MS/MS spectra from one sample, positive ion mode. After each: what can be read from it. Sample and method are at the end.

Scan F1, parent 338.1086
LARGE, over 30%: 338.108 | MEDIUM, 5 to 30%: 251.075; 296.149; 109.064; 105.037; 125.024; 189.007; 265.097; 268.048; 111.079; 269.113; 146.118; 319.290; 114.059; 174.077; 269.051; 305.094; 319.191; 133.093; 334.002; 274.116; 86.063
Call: No annotation. Retention time: 2.3 min.

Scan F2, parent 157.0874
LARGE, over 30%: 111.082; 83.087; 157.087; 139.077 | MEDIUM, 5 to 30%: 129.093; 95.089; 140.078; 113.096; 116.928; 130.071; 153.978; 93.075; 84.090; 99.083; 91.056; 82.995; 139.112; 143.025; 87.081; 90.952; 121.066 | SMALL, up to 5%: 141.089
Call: The ion is C8H13O3+. Estimated probability 1.00. Retention time: 2.6 min.
Structure candidates, most likely first: Suberic acid, O=C(O)CCCCCCC(=O)O as [M+H-H2O]+ (0.14) | 3,3,5-trimethyloxane-2,6-dione, CC1CC(C)(C)C(=O)OC1=O as [M+H]+ (0.07) | 3,3,5,5-tetramethyloxolane-2,4-dione, CC1(C)OC(=O)C(C)(C)C1=O as [M+H]+ (0.04) | none of these (0.75)

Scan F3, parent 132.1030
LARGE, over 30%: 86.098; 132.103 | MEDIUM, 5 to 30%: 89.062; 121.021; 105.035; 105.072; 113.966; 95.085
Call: Ion C6H14NO2+, likely [M+H]+ of C6H13NO2; structure open. Class: Carboxylic acids and derivatives. Estimated probability 0.98. Retention time: 2.8 min.
Structure candidates for C6H13NO2 [M+H]+, most likely first: Isoleucine, CCC(C)C(N)C(=O)O (0.15) | Leucine, CC(C)CC(N)C(=O)O (0.06) | none of these (0.79)

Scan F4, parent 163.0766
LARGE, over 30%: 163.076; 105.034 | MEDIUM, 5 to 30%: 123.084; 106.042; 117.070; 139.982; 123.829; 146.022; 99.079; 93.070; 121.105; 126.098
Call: The ion is C10H11O2+. May be an in-source fragment. Estimated probability 0.95. Retention time: 2.2 min.

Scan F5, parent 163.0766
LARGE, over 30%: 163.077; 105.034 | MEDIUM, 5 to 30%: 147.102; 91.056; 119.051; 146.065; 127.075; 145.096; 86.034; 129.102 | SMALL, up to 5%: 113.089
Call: The ion is C10H11O2+. May be an in-source fragment. Estimated probability 0.93. Retention time: 2.1 min.

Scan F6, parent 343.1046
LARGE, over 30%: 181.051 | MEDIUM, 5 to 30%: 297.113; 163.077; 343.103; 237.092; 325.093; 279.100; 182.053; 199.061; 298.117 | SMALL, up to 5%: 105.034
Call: The ion is C15H19O9+. Estimated probability 0.99. Retention time: 2.9 min.

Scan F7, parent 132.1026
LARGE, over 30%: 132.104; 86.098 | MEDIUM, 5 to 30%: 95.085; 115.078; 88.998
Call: Ion C6H14NO2+, likely [M+H]+ of C6H13NO2; structure open. Class: Carboxylic acids and derivatives. Estimated probability 0.94. Retention time: 2.8 min.
Structure candidates for C6H13NO2 [M+H]+, most likely first: Isoleucine, CCC(C)C(N)C(=O)O (0.26) | Leucine, CC(C)CC(N)C(=O)O (0.05) | (2-amino-3-methylbutan-2-yl) formate, CC(C)C(C)(N)OC=O (0.04) | none of these (0.65)

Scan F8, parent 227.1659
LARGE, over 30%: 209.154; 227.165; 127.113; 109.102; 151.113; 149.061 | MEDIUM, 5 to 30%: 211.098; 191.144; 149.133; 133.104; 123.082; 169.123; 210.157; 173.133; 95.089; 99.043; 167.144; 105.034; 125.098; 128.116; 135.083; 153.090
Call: The ion is C13H23O3+. Estimated probability 1.00. Retention time: 2.9 min.

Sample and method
Organism: Homo sapiens
MS platform: maXis
Preparation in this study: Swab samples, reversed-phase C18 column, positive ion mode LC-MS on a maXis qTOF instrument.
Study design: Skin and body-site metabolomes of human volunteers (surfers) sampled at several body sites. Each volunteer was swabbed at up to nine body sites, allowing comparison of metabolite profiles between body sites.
This injection: method: C18 column, positive mode, maXis; material: skin swab, hand
Study: Surferbiome Morocco
MassIVE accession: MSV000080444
